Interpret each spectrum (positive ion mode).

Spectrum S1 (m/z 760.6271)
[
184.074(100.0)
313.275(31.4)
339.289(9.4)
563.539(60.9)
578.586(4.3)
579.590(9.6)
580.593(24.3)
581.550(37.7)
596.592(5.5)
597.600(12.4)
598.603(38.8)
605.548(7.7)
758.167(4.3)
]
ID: Unknown. Retention time: 7.5 min.

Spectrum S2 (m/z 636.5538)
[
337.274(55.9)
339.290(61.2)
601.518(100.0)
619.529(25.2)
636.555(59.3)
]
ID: DG 18:1_18:2, C39H70O5, [M+NH4]+; diacylglycerol by its class-specific fragments. Retention time: 7.6 min.
Assigned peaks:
- 337.274: C21H37O3+
- 339.290: C21H39O3+
- 601.518: C39H69O4+
- 619.529: C39H71O5+
- 636.555: precursor

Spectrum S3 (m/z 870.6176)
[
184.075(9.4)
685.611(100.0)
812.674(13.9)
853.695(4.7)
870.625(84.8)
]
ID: PS 42:3, C48H88NO10P, [M+H]+; phosphatidylserine by its class-specific fragments. Retention time: 7.6 min.
Assigned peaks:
- 685.611: C45H81O4+
- 870.625: precursor

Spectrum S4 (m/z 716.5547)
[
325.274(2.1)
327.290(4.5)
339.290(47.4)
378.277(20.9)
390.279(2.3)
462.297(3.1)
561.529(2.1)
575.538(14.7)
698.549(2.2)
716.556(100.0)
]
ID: Ion C40H79NO7P+, likely [M+H]+ of C40H78NO7P; structure open. Retention time: 7.3 min.
Assigned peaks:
- 325.274: C20H37O3+
- 327.290: C20H39O3+
- 339.290: C21H39O3+
- 378.277: C19H41NO4P+
- 462.297: C23H45NO6P+
- 575.538: C38H71O3+
- 698.549: C40H77NO6P+
- 716.556: precursor

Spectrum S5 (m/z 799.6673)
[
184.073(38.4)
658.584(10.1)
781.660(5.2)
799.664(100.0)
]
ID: Fragments are those of a sphingomyelin. Mass fits SM 41:2;O2, C46H91N2O6P, as [M+H]+. Retention time: 7.6 min.
Assigned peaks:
- 184.073: C5H15NO4P+
- 781.660: C46H90N2O5P+
- 799.664: precursor

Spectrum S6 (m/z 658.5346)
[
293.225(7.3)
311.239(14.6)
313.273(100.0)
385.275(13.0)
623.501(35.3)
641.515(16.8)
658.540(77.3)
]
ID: Level 3: C41H68O5 | [M+NH4]+ | DG 16:0_22:6 or isomer. Retention time: 7.4 min.
Assigned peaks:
- 293.225: C22H29+
- 311.239: C22H31O+
- 313.273: C19H37O3+
- 385.275: C25H37O3+
- 623.501: C41H67O4+
- 641.515: C41H69O5+
- 658.540: precursor

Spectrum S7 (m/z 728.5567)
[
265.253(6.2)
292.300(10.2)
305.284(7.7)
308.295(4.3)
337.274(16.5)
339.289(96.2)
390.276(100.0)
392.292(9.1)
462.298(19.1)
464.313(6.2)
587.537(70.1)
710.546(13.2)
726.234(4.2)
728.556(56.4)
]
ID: Ion C41H79NO7P+, likely [M+H]+ of C41H78NO7P; structure open. Likely class: Glycerophospholipids. Retention time: 7.3 min.
Assigned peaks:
- 265.253: C18H33O+
- 292.300: C20H38N+
- 305.284: C21H37O+
- 308.295: C20H38NO+
- 337.274: C21H37O3+
- 339.289: C21H39O3+
- 390.276: C20H41NO4P+
- 392.292: C20H43NO4P+
- 462.298: C23H45NO6P+
- 464.313: C23H47NO6P+
- 587.537: C39H71O3+
- 710.546: C41H77NO6P+
- 728.556: precursor

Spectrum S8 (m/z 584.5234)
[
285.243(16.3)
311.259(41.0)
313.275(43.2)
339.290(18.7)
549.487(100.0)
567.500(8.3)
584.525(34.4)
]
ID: Level 3: DG 32:1 | C35H66O5 | [M+NH4]+. Retention time: 7.4 min.
Assigned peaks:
- 285.243: C17H33O3+
- 311.259: C19H35O3+
- 313.275: C19H37O3+
- 339.290: C21H39O3+
- 549.487: C35H65O4+
- 567.500: C35H67O5+
- 584.525: precursor

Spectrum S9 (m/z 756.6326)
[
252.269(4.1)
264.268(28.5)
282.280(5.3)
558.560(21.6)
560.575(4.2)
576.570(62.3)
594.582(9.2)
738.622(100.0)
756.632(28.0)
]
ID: Ion C44H86NO8+, likely [M+H]+ of C44H85NO8; structure open. Likely class: Sphingolipids. Retention time: 7.3 min.
Assigned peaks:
- 252.269: C17H34N+
- 264.268: C18H34N+
- 282.280: C18H36NO+
- 558.560: C38H72NO+
- 560.575: C38H74NO+
- 576.570: C38H74NO2+
- 594.582: C38H76NO3+
- 738.622: C44H84NO7+
- 756.632: precursor

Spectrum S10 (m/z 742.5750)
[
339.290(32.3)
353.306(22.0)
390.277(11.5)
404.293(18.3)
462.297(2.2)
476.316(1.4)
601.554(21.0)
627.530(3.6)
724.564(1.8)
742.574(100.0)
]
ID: Ion C42H81NO7P+, likely [M+H]+ of C42H80NO7P; structure open. Likely class: Glycerophospholipids. Retention time: 7.5 min.
Assigned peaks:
- 339.290: C21H39O3+
- 353.306: C22H41O3+
- 462.297: C23H45NO6P+
- 476.316: C24H47NO6P+
- 601.554: C40H73O3+
- 724.564: C42H79NO6P+
- 742.574: precursor

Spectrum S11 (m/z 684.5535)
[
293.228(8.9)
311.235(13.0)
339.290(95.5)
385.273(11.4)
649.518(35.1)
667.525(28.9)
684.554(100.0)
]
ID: Head-group and chain ions give diacylglycerol: DG 18:1_22:6, C43H70O5, [M+NH4]+. Retention time: 7.5 min.
Assigned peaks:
- 293.228: C22H29+
- 339.290: C21H39O3+
- 385.273: C25H37O3+
- 649.518: C43H69O4+
- 684.554: precursor

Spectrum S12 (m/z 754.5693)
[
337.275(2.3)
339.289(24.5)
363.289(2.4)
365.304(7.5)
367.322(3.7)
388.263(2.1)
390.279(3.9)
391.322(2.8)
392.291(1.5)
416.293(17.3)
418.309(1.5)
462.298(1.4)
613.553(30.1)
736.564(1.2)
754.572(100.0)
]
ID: Lipid PE O-38:4 (C43H80NO7P, [M+H]+); chains and positions are not fixed. Retention time: 7.4 min.
Assigned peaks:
- 337.275: C21H37O3+
- 339.289: C21H39O3+
- 363.289: C23H39O3+
- 365.304: C23H41O3+
- 367.322: C23H43O3+
- 391.322: C25H43O3+
- 392.291: C20H43NO4P+
- 416.293: C22H43NO4P+
- 418.309: C22H45NO4P+
- 462.298: C23H45NO6P+
- 613.553: C41H73O3+
- 736.564: C43H79NO6P+
- 754.572: precursor

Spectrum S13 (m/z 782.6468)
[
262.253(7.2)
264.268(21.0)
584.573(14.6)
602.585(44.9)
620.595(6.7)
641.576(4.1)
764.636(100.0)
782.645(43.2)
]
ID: Ion C46H88NO8+, likely [M+H]+ of C46H87NO8; structure open. Retention time: 7.4 min.
Assigned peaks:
- 262.253: C18H32N+
- 264.268: C18H34N+
- 602.585: C40H76NO2+
- 620.595: C40H78NO3+
- 641.576: C39H77O6+
- 764.636: C46H86NO7+
- 782.645: precursor

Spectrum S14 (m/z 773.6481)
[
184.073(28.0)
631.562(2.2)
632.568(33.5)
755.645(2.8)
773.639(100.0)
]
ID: Level 3: SM 39:1;O2 | C44H89N2O6P | [M+H]+. Retention time: 7.6 min.
Assigned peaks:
- 184.073: C5H15NO4P+
- 755.645: C44H88N2O5P+

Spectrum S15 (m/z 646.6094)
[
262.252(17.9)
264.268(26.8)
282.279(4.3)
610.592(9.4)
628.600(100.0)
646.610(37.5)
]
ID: Ion C42H80NO3+, likely [M+H]+ of C42H79NO3; structure open. Likely class: Sphingolipids. Retention time: 7.5 min.
Assigned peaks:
- 262.252: C18H32N+
- 264.268: C18H34N+
- 282.279: C18H36NO+
- 610.592: C42H76NO+
- 628.600: C42H78NO2+
- 646.610: precursor

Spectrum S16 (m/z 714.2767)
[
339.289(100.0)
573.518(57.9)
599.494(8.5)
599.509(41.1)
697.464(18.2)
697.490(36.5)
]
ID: Unknown. Retention time: 7.5 min.

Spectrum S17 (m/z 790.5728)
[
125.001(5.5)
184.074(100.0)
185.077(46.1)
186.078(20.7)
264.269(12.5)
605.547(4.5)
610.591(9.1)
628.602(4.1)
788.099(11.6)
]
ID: Level 3: PC O-38:7 | C46H80NO7P | [M+H]+. Sum composition; the individual chains are not resolved. Retention time: 7.4 min.
Assigned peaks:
- 125.001: C2H6O4P+
- 184.074: C5H15NO4P+
- 264.269: C18H34N+
- 605.547: C39H73O4+
- 610.591: C42H76NO+
- 628.602: C42H78NO2+

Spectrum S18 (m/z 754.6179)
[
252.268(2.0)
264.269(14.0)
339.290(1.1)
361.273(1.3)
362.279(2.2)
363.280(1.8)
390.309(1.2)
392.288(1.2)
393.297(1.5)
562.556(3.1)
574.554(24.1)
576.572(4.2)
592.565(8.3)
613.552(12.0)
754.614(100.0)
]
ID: Level 3: HexCer 18:1;O2/20:1 | C44H83NO8 | [M+H]+. Double-bond positions are not determined. Retention time: 7.2 min.
Assigned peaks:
- 252.268: C17H34N+
- 264.269: C18H34N+
- 339.290: C21H39O3+
- 361.273: C23H37O3+
- 562.556: C37H72NO2+
- 574.554: C38H72NO2+
- 576.572: C38H74NO2+
- 592.565: C38H74NO3+
- 754.614: precursor

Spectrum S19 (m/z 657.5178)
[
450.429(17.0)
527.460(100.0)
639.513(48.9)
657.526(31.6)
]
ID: Ion C37H73N2O5S+, likely [M+H]+ of C37H72N2O5S; structure open. Likely class: Fatty Acyls. Retention time: 7.1 min.
Assigned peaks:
- 450.429: C29H56NO2+
- 639.513: C37H71N2O4S+
- 657.526: precursor
Candidates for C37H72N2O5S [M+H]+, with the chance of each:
- CCCCCCCCCCCCCCCCCCCCCCCCCC(=O)SCCNC(=O)CCNC(=O)C(O)C(C)(C)CO (in silico) 12%
- not listed 88%

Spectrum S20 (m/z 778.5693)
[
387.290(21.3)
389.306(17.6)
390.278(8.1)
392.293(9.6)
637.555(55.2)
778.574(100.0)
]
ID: Ion C45H81NO7P+, likely [M+H]+ of C45H80NO7P; structure open. Likely class: Glycerophospholipids. Retention time: 7.3 min.
Assigned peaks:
- 387.290: C25H39O3+
- 389.306: C25H41O3+
- 637.555: C43H73O3+
- 778.574: precursor

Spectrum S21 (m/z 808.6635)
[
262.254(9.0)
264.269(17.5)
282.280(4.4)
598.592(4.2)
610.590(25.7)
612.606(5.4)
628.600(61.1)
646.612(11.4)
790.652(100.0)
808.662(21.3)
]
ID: Ion C48H90NO8+, likely [M+H]+ of C48H89NO8; structure open. Likely class: Sphingolipids. Retention time: 7.4 min.
Assigned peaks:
- 262.254: C18H32N+
- 264.269: C18H34N+
- 282.280: C18H36NO+
- 598.592: C41H76NO+
- 646.612: C42H80NO3+
- 790.652: C48H88NO7+
- 808.662: precursor

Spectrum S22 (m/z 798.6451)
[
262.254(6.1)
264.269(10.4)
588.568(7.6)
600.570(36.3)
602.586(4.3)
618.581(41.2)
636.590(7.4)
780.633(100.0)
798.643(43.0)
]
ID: Ion C46H88NO9+, likely [M+H]+ of C46H87NO9; structure open. Likely class: Sphingolipids. Retention time: 7.2 min.
Assigned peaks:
- 262.254: C18H32N+
- 264.269: C18H34N+
- 600.570: C40H74NO2+
- 602.586: C40H76NO2+
- 618.581: C40H76NO3+
- 636.590: C40H78NO4+
- 780.633: C46H86NO8+
- 798.643: precursor

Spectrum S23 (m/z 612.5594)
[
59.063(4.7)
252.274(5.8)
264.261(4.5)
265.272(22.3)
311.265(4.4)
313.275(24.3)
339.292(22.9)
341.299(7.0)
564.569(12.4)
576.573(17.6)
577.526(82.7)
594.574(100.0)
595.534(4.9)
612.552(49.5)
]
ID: Unknown. Retention time: 7.1 min.

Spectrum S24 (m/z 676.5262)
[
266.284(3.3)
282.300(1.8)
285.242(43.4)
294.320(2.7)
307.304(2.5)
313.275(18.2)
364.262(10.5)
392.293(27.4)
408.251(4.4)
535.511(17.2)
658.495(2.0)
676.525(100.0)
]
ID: Ion C37H75NO7P+, likely [M+H]+ of C37H74NO7P; structure open. Likely class: Glycerophospholipids. Retention time: 7.1 min.
Assigned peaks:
- 266.284: C18H36N+
- 285.242: C17H33O3+
- 313.275: C19H37O3+
- 392.293: C20H43NO4P+
- 408.251: C19H39NO6P+
- 535.511: C35H67O3+
- 676.525: precursor

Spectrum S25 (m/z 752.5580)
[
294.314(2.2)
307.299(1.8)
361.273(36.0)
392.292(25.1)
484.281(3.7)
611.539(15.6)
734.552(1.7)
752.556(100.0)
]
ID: Lipid PE O-38:5 (C43H78NO7P, [M+H]+); chains and positions are not fixed. Retention time: 7.4 min.
Assigned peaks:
- 307.299: C21H39O+
- 361.273: C23H37O3+
- 392.292: C20H43NO4P+
- 484.281: C25H43NO6P+
- 611.539: C41H71O3+
- 734.552: C43H77NO6P+
- 752.556: precursor

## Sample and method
Species: Mus musculus
Run details: material: sciatic nerve; enos background: +/+; health: diabetic; genotype: db/db
Project: Metabolomics Workbench ST000672 - GNPS - Diabetic Microvascular Plasma/Tissue Comparison (part II)
Repository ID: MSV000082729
